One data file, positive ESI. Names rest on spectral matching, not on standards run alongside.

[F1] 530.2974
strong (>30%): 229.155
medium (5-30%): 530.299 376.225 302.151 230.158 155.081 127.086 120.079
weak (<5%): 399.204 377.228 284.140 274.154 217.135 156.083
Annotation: Ion C27H40N5O6+, likely [M+H]+ of C27H39N5O6; structure open. Likely class: Polypeptides. Confidence 0.99. tR 2.7 min.
Annotated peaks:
  m/z 120.079 C8H10N+
  m/z 127.086 C6H11N2O+
  m/z 155.081 C7H11N2O2+
  m/z 229.155 C11H21N2O3+
  m/z 376.225 C25H30NO2+
  m/z 530.299 C27H40N5O6+ precursor
Possible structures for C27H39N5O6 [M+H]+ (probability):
  CCC(C)C(NC(=O)C1CCCN1C(=O)C(Cc1ccccc1)NC(=O)C1CCCN1C(=O)CN)C(=O)O: 0.49
  CC(C)CC(NC(=O)C1CCCN1C(=O)C(Cc1ccccc1)NC(=O)C1CCCN1C(=O)CN)C(=O)O: 0.21
  something else: 0.30

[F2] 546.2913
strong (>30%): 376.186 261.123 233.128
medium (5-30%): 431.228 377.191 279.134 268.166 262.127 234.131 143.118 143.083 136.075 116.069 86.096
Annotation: Ion C27H40N5O7+, likely [M+H]+ of C27H39N5O7; structure open. Confidence 0.97. tR 2.4 min.
Annotated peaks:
  m/z 86.096 C5H12N+
  m/z 136.075 C8H10NO+
  m/z 143.118 C7H15N2O+
  m/z 233.128 C13H17N2O2+
  m/z 261.123 C14H17N2O3+
  m/z 268.166 C13H22N3O3+
  m/z 279.134 C14H19N2O4+
  m/z 376.186 C19H26N3O5+
  m/z 431.228 C22H31N4O5+
Possible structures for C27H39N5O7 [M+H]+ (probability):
  CC(N)C(=O)NC(C(=O)N1CCCC1C(=O)NC(Cc1ccc(O)cc1)C(=O)N1CCCC1C(=O)O)C(C)C: 0.09
  CCC(C)C(NC(=O)CN)C(=O)N1CCCC1C(=O)NC(Cc1ccc(O)cc1)C(=O)N1CCCC1C(=O)O (in silico): 0.03
  something else: 0.88

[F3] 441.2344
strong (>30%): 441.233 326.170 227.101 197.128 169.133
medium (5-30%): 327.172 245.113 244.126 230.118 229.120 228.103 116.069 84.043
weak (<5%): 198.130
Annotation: Ion C20H33N4O7+, likely [M+H]+ of C20H32N4O7; structure open. Confidence 0.95. tR 1.0 min.
Annotated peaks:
  m/z 84.043 C4H6NO+
  m/z 169.133 C9H17N2O+
  m/z 197.128 C10H17N2O2+
  m/z 227.101 C10H15N2O4+
  m/z 230.118 C14H16NO2+
  m/z 245.113 C10H17N2O5+
  m/z 326.170 C15H24N3O5+
  m/z 441.233 C20H33N4O7+ precursor
Possible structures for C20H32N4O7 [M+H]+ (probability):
  CC(C)C(NC(=O)C1CCCN1)C(=O)NC(CCC(=O)O)C(=O)N1CCCC1C(=O)O (in silico): 0.14
  something else: 0.86

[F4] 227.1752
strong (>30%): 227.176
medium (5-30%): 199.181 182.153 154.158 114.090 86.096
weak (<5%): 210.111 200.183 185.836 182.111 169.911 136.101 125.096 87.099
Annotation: Ion C12H23N2O2+, likely [M+H]+ of C12H22N2O2; structure open. Confidence 0.96. tR 2.8 min.
Annotated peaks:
  m/z 86.096 C5H12N+
  m/z 114.090 C6H12NO+
  m/z 125.096 C8H13O+
  m/z 154.158 C10H20N+
  m/z 182.153 C11H20NO+
  m/z 199.181 C11H23N2O+
  m/z 227.176 C12H23N2O2+ precursor
Possible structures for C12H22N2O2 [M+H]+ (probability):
  Cyclo(L-leucyl-leucyl), CC(C)CC1NC(=O)C(CC(C)C)NC1=O: 0.51
  Cyclo-(Leu-Ile), CCC(C)C1N=C(O)C(CC(C)C)N=C1O: 0.04
  something else: 0.45

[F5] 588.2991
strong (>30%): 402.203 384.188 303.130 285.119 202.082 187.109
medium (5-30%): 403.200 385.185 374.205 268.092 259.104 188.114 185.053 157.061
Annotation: Ion C24H42N7O10+, likely [M+H]+ of C24H41N7O10; structure open. Confidence 0.91. tR 0.9 min.
Annotated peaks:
  m/z 157.061 C6H9N2O3+
  m/z 187.109 C11H13N3+•
  m/z 259.104 C9H15N4O5+
  m/z 385.185 C19H29O8+
  m/z 402.203 C21H28N3O5+
  m/z 403.200 C13H31N4O10+

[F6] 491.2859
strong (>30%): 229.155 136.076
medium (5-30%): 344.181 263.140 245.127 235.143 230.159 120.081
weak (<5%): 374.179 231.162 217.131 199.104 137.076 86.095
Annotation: Ion C25H39N4O6+, likely [M+H]+ of C25H38N4O6; structure open. Confidence 0.95. tR 2.5 min.
Annotated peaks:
  m/z 120.081 C8H10N+
  m/z 136.076 C8H10NO+
  m/z 229.155 C11H21N2O3+
  m/z 235.143 C13H19N2O2+
  m/z 245.127 C14H17N2O2+
  m/z 263.140 C14H19N2O3+
  m/z 344.181 C15H26N3O6+
Possible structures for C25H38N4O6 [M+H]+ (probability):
  tyrosyl-l-valyl-l-prolyl-l-leucine, CC(C)CC(NC(=O)C1CCCN1C(=O)C(NC(=O)C(N)Cc1ccc(O)cc1)C(C)C)C(=O)O: 0.46
  CCC(C)C(NC(=O)C1CCCN1C(=O)C(NC(=O)C(N)Cc1ccc(O)cc1)C(C)C)C(=O)O (in silico): 0.09
  something else: 0.45

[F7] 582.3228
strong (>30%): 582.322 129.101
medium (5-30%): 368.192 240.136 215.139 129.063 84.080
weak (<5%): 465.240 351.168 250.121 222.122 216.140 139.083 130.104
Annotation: Ion C26H44N7O8+, likely [M+H]+ of C26H43N7O8; structure open. Confidence 0.95. tR 0.8 min.
Annotated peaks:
  m/z 84.080 C5H10N+
  m/z 129.101 C6H13N2O+
  m/z 215.139 C10H19N2O3+
  m/z 222.122 C11H16N3O2+
  m/z 250.121 C17H16NO+
  m/z 351.168 C16H23N4O5+
  m/z 368.192 C16H26N5O5+
  m/z 582.322 C26H44N7O8+ precursor

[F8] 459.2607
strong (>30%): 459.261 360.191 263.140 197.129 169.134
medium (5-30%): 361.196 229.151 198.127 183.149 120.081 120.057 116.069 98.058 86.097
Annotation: Ion C24H35N4O5+, likely [M+H]+ of C24H34N4O5; structure open. Confidence 0.95. tR 2.6 min.
Annotated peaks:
  m/z 120.081 C8H10N+
  m/z 169.134 C9H17N2O+
  m/z 183.149 C10H19N2O+
  m/z 197.129 C10H17N2O2+
  m/z 198.127 C14H16N+
  m/z 263.140 C14H19N2O3+
  m/z 360.191 C19H26N3O4+
  m/z 459.261 C24H35N4O5+ precursor
Possible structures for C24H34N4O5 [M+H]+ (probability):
  CC(C)C(N)C(=O)N1CCCC1C(=O)N1CCCC1C(=O)NC(Cc1ccccc1)C(=O)O (in silico): 0.23
  something else: 0.77

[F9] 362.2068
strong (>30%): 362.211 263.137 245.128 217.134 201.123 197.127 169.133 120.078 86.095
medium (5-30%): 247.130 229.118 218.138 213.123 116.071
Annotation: Ion C19H28N3O4+, likely [M+H]+ of C19H27N3O4; structure open. Confidence 0.93. tR 2.5 min.
Annotated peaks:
  m/z 86.095 C5H12N+
  m/z 116.071 C5H10NO2+
  m/z 169.133 C9H17N2O+
  m/z 197.127 C10H17N2O2+
  m/z 201.123 C9H17N2O3+
  m/z 213.123 C10H17N2O3+
  m/z 217.134 C13H17N2O+
  m/z 229.118 C10H17N2O4+
  m/z 245.128 C14H17N2O2+
  m/z 247.130 C13H17N3O2+•
  m/z 263.137 C14H19N2O3+
  m/z 362.211 C19H28N3O4+ precursor
Possible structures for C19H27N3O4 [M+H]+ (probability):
  Pro-Val-Phe, CC(C)C(NC(=O)C1CCCN1)C(=O)NC(Cc1ccccc1)C(=O)O: 0.47
  something else: 0.53

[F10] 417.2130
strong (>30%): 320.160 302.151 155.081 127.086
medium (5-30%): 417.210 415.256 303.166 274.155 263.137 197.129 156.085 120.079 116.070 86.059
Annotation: Ion C21H29N4O5+, likely [M+H]+ of C21H28N4O5; structure open. Confidence 0.94. tR 2.5 min.
Annotated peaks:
  m/z 86.059 C4H8NO+
  m/z 116.070 C5H10NO2+
  m/z 120.079 C8H10N+
  m/z 127.086 C6H11N2O+
  m/z 155.081 C7H11N2O2+
  m/z 197.129 C10H17N2O2+
  m/z 263.137 C14H19N2O3+
  m/z 274.155 C15H20N3O2+
  m/z 303.166 C12H23N4O5+
  m/z 320.160 C16H22N3O4+
  m/z 417.210 C21H29N4O5+ precursor
Possible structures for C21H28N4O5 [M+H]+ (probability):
  NCC(=O)N1CCCC1C(=O)NC(Cc1ccccc1)C(=O)N1CCCC1C(=O)O (in silico): 0.13
  something else: 0.87

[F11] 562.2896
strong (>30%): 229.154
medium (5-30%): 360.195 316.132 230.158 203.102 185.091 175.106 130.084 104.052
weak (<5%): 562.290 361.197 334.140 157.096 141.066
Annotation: Ion C24H44N5O8S+, likely [M+H]+ of C24H43N5O8S; structure open. Confidence 0.91. tR 2.5 min.
Annotated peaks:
  m/z 104.052 C4H10NS+
  m/z 175.106 C7H15N2O3+
  m/z 185.091 C8H13N2O3+
  m/z 203.102 C8H15N2O4+
  m/z 229.154 C11H21N2O3+
  m/z 316.132 C13H22N3O4S+
  m/z 360.195 C16H30N3O4S+
  m/z 562.290 C24H44N5O8S+ precursor

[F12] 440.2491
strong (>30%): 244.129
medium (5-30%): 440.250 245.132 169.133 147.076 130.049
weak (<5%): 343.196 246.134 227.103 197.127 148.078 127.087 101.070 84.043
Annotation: Ion C20H34N5O6+, likely [M+H]+ of C20H33N5O6; structure open. Confidence 0.99. tR 0.5 min.
Annotated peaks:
  m/z 130.049 C5H8NO3+
  m/z 147.076 C5H11N2O3+
  m/z 169.133 C9H17N2O+
  m/z 244.129 C10H18N3O4+
  m/z 440.250 C20H34N5O6+ precursor
Possible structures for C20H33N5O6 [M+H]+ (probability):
  CC(C)C(NC(=O)C1CCCN1)C(=O)N1CCCC1C(=O)NC(CCC(N)=O)C(=O)O (in silico): 0.24
  something else: 0.76

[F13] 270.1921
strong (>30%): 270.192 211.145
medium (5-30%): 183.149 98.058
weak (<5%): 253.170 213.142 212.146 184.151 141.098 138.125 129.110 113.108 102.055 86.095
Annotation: Ion C12H24N5O2+, likely [M+H]+ of C12H23N5O2; structure open. Confidence 0.94. tR 0.8 min.
Annotated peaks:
  m/z 86.095 C5H12N+
  m/z 102.055 C4H8NO2+
  m/z 113.108 C6H13N2+
  m/z 183.149 C10H19N2O+
  m/z 211.145 C11H19N2O2+
  m/z 270.192 C12H24N5O2+ precursor
Possible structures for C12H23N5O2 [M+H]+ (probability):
  cyclo(L-Leu-Arg), CC(C)CC1NC(=O)C(CCCNC(=N)N)NC1=O: 0.36
  CCC(C)C1NC(=O)C(CCCNC(=N)N)NC1=O (in silico): 0.08
  something else: 0.56

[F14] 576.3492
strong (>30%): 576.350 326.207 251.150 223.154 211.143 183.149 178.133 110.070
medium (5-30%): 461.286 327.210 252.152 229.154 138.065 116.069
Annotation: Ion C28H46N7O6+, likely [M+H]+ of C28H45N7O6; structure open. Likely class: Polypeptides. Confidence 0.99. tR 2.5 min.
Annotated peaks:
  m/z 110.070 C5H8N3+
  m/z 138.065 C6H8N3O+
  m/z 178.133 C10H16N3+
  m/z 183.149 C10H19N2O+
  m/z 211.143 C11H19N2O2+
  m/z 229.154 C11H21N2O3+
  m/z 576.350 C28H46N7O6+ precursor
Possible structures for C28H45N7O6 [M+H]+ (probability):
  CC(C)CC(NC(=O)C1CCCN1C(=O)C(CC(C)C)NC(=O)C(N)Cc1cnc[nH]1)C(=O)N1CCCC1C(=O)O: 0.13
  CCC(C)C(NC(=O)C1CCCN1C(=O)C(NC(=O)C(N)Cc1cnc[nH]1)C(C)CC)C(=O)N1CCCC1C(=O)O (in silico): 0.04
  CCC(C)C(NC(=O)C(N)Cc1cnc[nH]1)C(=O)N1CCCC1C(=O)NC(CC(C)C)C(=O)N1CCCC1C(=O)O (in silico): 0.03
  something else: 0.80

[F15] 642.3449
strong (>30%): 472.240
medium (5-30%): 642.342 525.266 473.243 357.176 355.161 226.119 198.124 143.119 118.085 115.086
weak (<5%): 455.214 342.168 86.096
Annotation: Ion C28H48N7O10+, likely [M+H]+ of C28H47N7O10; structure open. Likely class: Polypeptides. Confidence 0.97. tR 2.4 min.
Annotated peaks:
  m/z 86.096 C5H12N+
  m/z 115.086 C5H11N2O+
  m/z 118.085 C5H12NO2+
  m/z 198.124 C9H16N3O2+
  m/z 226.119 C10H16N3O3+
  m/z 642.342 C28H48N7O10+ precursor
Possible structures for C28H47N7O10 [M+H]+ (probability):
  CCC(C)C(NC(=O)CN)C(=O)N1CCCC1C(=O)NC(CCC(N)=O)C(=O)NC(CCC(=O)O)C(=O)NC(C(=O)O)C(C)C (in silico): 0.10
  something else: 0.90

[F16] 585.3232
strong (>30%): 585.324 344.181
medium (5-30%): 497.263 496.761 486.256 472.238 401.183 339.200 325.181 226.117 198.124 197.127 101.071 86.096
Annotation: Ion C26H45N6O9+, likely [M+H]+ of C26H44N6O9; structure open. Likely class: Polypeptides. Confidence 0.93. tR 2.4 min.
Annotated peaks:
  m/z 86.096 C5H12N+
  m/z 101.071 C4H9N2O+
  m/z 197.127 C10H17N2O2+
  m/z 226.117 C10H16N3O3+
  m/z 325.181 C10H25N6O6+
  m/z 344.181 C15H26N3O6+
  m/z 472.238 C20H34N5O8+
  m/z 486.256 C21H36N5O8+
  m/z 585.324 C26H45N6O9+ precursor

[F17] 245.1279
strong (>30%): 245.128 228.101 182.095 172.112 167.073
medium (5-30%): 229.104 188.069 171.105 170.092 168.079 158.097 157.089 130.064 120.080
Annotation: Ion formula C14H17N2O2+; adduct and structure open. Confidence 1.00. tR 2.3 min.
Annotated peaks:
  m/z 120.080 C8H10N+
  m/z 130.064 C9H8N+
  m/z 157.089 C11H11N+•
  m/z 158.097 C11H12N+
  m/z 167.073 C12H9N+•
  m/z 172.112 C12H14N+
  m/z 182.095 C13H12N+
  m/z 188.069 C11H10NO2+
  m/z 228.101 C14H14NO2+
  m/z 245.128 C14H17N2O2+ precursor

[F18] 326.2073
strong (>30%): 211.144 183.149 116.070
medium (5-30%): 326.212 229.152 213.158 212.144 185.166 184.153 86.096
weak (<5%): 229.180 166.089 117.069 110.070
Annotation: Ion C16H28N3O4+, likely [M+H]+ of C16H27N3O4; structure open. Confidence 0.97. tR 2.1 min.
Annotated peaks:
  m/z 86.096 C5H12N+
  m/z 116.070 C5H10NO2+
  m/z 183.149 C10H19N2O+
  m/z 211.144 C11H19N2O2+
  m/z 212.144 C15H18N+
  m/z 213.158 C11H21N2O2+
Possible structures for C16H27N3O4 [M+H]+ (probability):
  Pro-Ile-Pro, CCC(C)C(NC(=O)C1CCCN1)C(=O)N1CCCC1C(=O)O: 0.47
  Pro-Leu-Pro, CC(C)CC(NC(=O)C1CCCN1)C(=O)N1CCCC1C(=O)O: 0.14
  something else: 0.39

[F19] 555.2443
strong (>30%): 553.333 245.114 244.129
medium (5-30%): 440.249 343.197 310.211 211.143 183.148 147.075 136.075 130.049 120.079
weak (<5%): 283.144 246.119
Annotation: Ion C28H35N4O8+, likely [M+H]+ of C28H34N4O8; structure open. Likely class: Polypeptides. Confidence 0.98. tR 2.4 min.
Annotated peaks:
  m/z 130.049 C5H8NO3+
  m/z 136.075 C8H10NO+
  m/z 147.075 C5H11N2O3+
  m/z 183.148 C10H19N2O+
  m/z 211.143 C11H19N2O2+
  m/z 244.129 C10H18N3O4+
  m/z 245.114 C10H17N2O5+
  m/z 283.144 C17H19N2O2+
  m/z 310.211 C16H28N3O3+
  m/z 343.197 C15H27N4O5+
Possible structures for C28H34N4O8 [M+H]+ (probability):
  NC(Cc1ccccc1)C(=O)NC(Cc1ccc(O)cc1)C(=O)N1CCCC1C(=O)NC(CCC(=O)O)C(=O)O (in silico): 0.21
  something else: 0.79

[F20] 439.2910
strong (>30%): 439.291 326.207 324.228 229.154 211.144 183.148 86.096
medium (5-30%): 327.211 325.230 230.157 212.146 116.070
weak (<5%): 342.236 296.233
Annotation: Ion C22H39N4O5+, likely [M+H]+ of C22H38N4O5; structure open. Confidence 0.98. tR 2.6 min.
Annotated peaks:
  m/z 86.096 C5H12N+
  m/z 116.070 C5H10NO2+
  m/z 183.148 C10H19N2O+
  m/z 211.144 C11H19N2O2+
  m/z 229.154 C11H21N2O3+
  m/z 324.228 C17H30N3O3+
  m/z 326.207 C16H28N3O4+
  m/z 439.291 C22H39N4O5+ precursor
Possible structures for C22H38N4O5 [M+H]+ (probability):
  CC(C)CC(N)C(=O)N1CCCC1C(=O)NC(CC(C)C)C(=O)N1CCCC1C(=O)O (in silico): 0.07
  CCC(C)C(N)C(=O)N1CCCC1C(=O)NC(CC(C)C)C(=O)N1CCCC1C(=O)O (in silico): 0.04
  CCC(C)C(NC(=O)C1CCCN1C(=O)C(N)CC(C)C)C(=O)N1CCCC1C(=O)O (in silico): 0.03
  something else: 0.86

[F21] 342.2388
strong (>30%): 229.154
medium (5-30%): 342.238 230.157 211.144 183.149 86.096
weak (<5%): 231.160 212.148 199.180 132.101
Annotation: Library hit: diprotin A; C17H31N3O4; [M+H]+; CCC(C)C(N)C(=O)N1CCCC1C(=O)NC(C(=O)O)C(C)CC. A positional isomer or stereoisomer could give the same spectrum. tR 2.5 min.
Annotated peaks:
  m/z 86.096 C5H12N+
  m/z 132.101 C6H14NO2+
  m/z 183.149 C10H19N2O+
  m/z 211.144 C11H19N2O2+
  m/z 229.154 C11H21N2O3+
  m/z 342.238 C17H32N3O4+ precursor

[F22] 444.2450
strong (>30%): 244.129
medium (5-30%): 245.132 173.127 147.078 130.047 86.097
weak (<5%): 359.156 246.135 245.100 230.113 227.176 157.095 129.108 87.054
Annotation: Ion C19H34N5O7+, likely [M+H]+ of C19H33N5O7; structure open. Confidence 0.94. tR 1.0 min.
Annotated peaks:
  m/z 86.097 C5H12N+
  m/z 147.078 C8H9N3+•
  m/z 173.127 C8H17N2O2+
  m/z 244.129 C10H18N3O4+
Possible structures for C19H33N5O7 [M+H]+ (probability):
  CCC(C)C(NC(=O)C(N)CO)C(=O)N1CCCC1C(=O)NC(CCC(N)=O)C(=O)O (in silico): 0.13
  CC(C)CC(NC(=O)C(N)CO)C(=O)N1CCCC1C(=O)NC(CCC(N)=O)C(=O)O (in silico): 0.06
  something else: 0.81

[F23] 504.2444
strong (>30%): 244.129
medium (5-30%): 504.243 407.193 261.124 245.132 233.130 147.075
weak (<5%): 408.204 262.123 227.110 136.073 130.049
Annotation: Ion C24H34N5O7+, likely [M+H]+ of C24H33N5O7; structure open. Confidence 0.98. tR 0.8 min.
Annotated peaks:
  m/z 130.049 C5H8NO3+
  m/z 147.075 C5H11N2O3+
  m/z 244.129 C10H18N3O4+
  m/z 261.124 C14H17N2O3+
  m/z 407.193 C19H27N4O6+
  m/z 504.243 C24H34N5O7+ precursor
Possible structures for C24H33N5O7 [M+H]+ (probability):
  NC(=O)CCC(NC(=O)C1CCCN1C(=O)C(Cc1ccc(O)cc1)NC(=O)C1CCCN1)C(=O)O (in silico): 0.21
  something else: 0.79

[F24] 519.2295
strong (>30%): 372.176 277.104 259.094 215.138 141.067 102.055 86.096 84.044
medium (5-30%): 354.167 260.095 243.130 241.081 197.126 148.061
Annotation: Ion C21H35N4O11+, likely [M+H]+ of C21H34N4O11; structure open. Confidence 0.94. tR 0.8 min.
Annotated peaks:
  m/z 84.044 C4H6NO+
  m/z 86.096 C5H12N+
  m/z 102.055 C4H8NO2+
  m/z 141.067 C6H9N2O2+
  m/z 148.061 C5H10NO4+
  m/z 215.138 C10H19N2O3+
  m/z 241.081 C10H13N2O5+
  m/z 243.130 C6H19N4O6+
  m/z 277.104 C10H17N2O7+
  m/z 372.176 C16H26N3O7+
Possible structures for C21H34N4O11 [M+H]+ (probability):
  CC(C)CC(NC(=O)C(N)CCC(=O)O)C(=O)NC(CCC(=O)O)C(=O)NC(CCC(=O)O)C(=O)O (in silico): 0.15
  something else: 0.85

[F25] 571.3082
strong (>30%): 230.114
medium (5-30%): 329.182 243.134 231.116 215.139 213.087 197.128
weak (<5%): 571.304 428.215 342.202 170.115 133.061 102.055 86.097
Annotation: Ion C25H43N6O9+, likely [M+H]+ of C25H42N6O9; structure open. Confidence 0.97. tR 2.2 min.
Annotated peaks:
  m/z 86.097 C5H12N+
  m/z 197.128 C10H17N2O2+
  m/z 215.139 C10H19N2O3+
  m/z 230.114 C9H16N3O4+
  m/z 342.202 C16H28N3O5+
  m/z 571.304 C25H43N6O9+ precursor
Possible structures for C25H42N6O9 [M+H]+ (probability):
  CCC(C)C(NC(=O)C(N)CCC(=O)O)C(=O)NC(C(=O)N1CCCC1C(=O)NC(CC(N)=O)C(=O)O)C(C)C: 0.49
  something else: 0.51

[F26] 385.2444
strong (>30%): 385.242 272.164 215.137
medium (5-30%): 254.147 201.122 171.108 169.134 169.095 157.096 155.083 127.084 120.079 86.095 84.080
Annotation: Ion C18H33N4O5+, likely [M+H]+ of C18H32N4O5; structure open. Likely class: Polypeptides. Confidence 0.92. tR 2.4 min.
Annotated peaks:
  m/z 84.080 C5H10N+
  m/z 86.095 C5H12N+
  m/z 120.079 C8H10N+
  m/z 157.096 C7H13N2O2+
  m/z 169.134 C9H17N2O+
  m/z 201.122 C9H17N2O3+
  m/z 215.137 C10H19N2O3+
  m/z 272.164 C17H22NO2+
  m/z 385.242 C18H33N4O5+ precursor
Possible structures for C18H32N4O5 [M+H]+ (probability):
  CCC(C)C(N)C(=O)NCC(=O)N1CCCC1C(=O)NC(C(=O)O)C(C)C (in silico): 0.11
  CC(C)CC(N)C(=O)NCC(=O)N1CCCC1C(=O)NC(C(=O)O)C(C)C (in silico): 0.11
  something else: 0.78

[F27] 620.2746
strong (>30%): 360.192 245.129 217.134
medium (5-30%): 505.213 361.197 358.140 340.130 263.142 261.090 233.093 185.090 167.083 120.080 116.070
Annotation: Ion C29H42N5O8S+, likely [M+H]+ of C29H41N5O8S; structure open. Likely class: Polypeptides. Confidence 0.96. tR 2.6 min.
Annotated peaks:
  m/z 116.070 C5H10NO2+
  m/z 120.080 C8H10N+
  m/z 217.134 C13H17N2O+
  m/z 245.129 C14H17N2O2+
Possible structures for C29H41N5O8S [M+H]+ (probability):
  CSCCC(NC(=O)C(N)CCC(=O)O)C(=O)N1CCCC1C(=O)NC(Cc1ccccc1)C(=O)N1CCCC1C(=O)O (in silico): 0.23
  something else: 0.77

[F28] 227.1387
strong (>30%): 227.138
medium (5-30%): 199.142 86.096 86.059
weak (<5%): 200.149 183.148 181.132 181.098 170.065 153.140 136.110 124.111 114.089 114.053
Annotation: C11H18N2O3, seen as [M+H]+. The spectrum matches cyclo(L-Leu-L-4-Hyp), CC(C)CC1NC(=O)C2CC(O)CN2C1=O (MSI level 2). A positional isomer or stereoisomer could give the same spectrum. tR 1.9 min.
Annotated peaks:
  m/z 86.059 C4H8NO+
  m/z 86.096 C5H12N+
  m/z 136.110 C9H14N+
  m/z 181.132 C10H17N2O+
  m/z 199.142 C10H19N2O2+
  m/z 227.138 C11H19N2O3+ precursor

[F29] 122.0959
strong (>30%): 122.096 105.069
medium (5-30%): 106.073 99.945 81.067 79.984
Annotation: Ion formula C8H12N+; adduct and structure open. Likely class: Benzene and substituted derivatives. Confidence 1.00. tR 1.7 min.
Annotated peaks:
  m/z 105.069 C8H9+
  m/z 122.096 C8H12N+ precursor

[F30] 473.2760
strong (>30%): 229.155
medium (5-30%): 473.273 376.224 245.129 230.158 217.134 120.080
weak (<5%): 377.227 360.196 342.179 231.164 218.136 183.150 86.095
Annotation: Ion C25H37N4O5+, likely [M+H]+ of C25H36N4O5; structure open. Likely class: Polypeptides. Confidence 1.00. tR 2.7 min.
Annotated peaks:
  m/z 120.080 C8H10N+
  m/z 217.134 C13H17N2O+
  m/z 229.155 C11H21N2O3+
  m/z 245.129 C14H17N2O2+
  m/z 376.224 C20H30N3O4+
  m/z 473.273 C25H37N4O5+ precursor
Possible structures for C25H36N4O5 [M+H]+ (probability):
  CCC(C)C(NC(=O)C1CCCN1C(=O)C(Cc1ccccc1)NC(=O)C1CCCN1)C(=O)O (in silico): 0.19
  CC(C)CC(NC(=O)C1CCCN1C(=O)C(Cc1ccccc1)NC(=O)C1CCCN1)C(=O)O (in silico): 0.03
  something else: 0.78

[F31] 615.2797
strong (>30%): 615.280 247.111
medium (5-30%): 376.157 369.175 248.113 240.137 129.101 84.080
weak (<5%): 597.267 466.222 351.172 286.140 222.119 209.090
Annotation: Ion C26H43N6O9S+, likely [M+H]+ of C26H42N6O9S; structure open. Confidence 0.93. tR 1.5 min.
Annotated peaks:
  m/z 84.080 C5H10N+
  m/z 129.101 C6H13N2O+
  m/z 222.119 C6H16N5O4+
  m/z 351.172 C18H27N2O3S+
  m/z 597.267 C26H41N6O8S+
  m/z 615.280 C26H43N6O9S+ precursor
Possible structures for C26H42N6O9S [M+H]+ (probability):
  CSCCC(NC(=O)C1CCCN1C(=O)C(CCC(=O)O)NC(=O)C(CCCCN)NC(=O)C1CCC(=O)N1)C(=O)O (in silico): 0.23
  something else: 0.77

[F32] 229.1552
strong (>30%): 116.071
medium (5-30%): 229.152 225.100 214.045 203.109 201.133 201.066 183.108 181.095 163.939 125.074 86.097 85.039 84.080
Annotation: Ion C11H21N2O3+, likely [M+H]+ of C11H20N2O3; structure open. Confidence 0.93. tR 1.1 min.
Annotated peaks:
  m/z 84.080 C5H10N+
  m/z 85.039 C3H5N2O+
  m/z 86.097 C5H12N+
  m/z 116.071 C5H10NO2+
  m/z 181.095 C9H13N2O2+
  m/z 229.152 C11H21N2O3+ precursor

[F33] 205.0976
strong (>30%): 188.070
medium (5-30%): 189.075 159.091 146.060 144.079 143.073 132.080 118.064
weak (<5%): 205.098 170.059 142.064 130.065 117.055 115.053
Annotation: Neutral formula C11H12N2O2 ([M+H]+); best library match Tryptophan, SMILES NC(Cc1c[nH]c2ccccc12)C(=O)O. Alternative with the same formula: O=C(O)CNCc1c[nH]c2ccccc12. tR 0.9 min.
Annotated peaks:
  m/z 115.053 C9H7+
  m/z 118.064 C8H8N+
  m/z 130.065 C9H8N+
  m/z 132.080 C9H10N+
  m/z 142.064 C10H8N+
  m/z 144.079 C10H10N+
  m/z 146.060 C9H8NO+
  m/z 159.091 C10H11N2+
  m/z 170.059 C11H8NO+
  m/z 188.070 C11H10NO2+
  m/z 205.098 C11H13N2O2+ precursor

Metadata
Study organism: Homo sapiens
Instrument: maXis
Run details: strain: Escherichia coli MS 57-2; setting: aerobic; method: C18 reverse phase, positive ESI, maXis Impact HD; material: culture supernatant; medium: brain heart infusion broth; extract: SPE, 100% methanol elution
Dataset: HMP cultures full set
Keywords: bacteria, cultures, gut
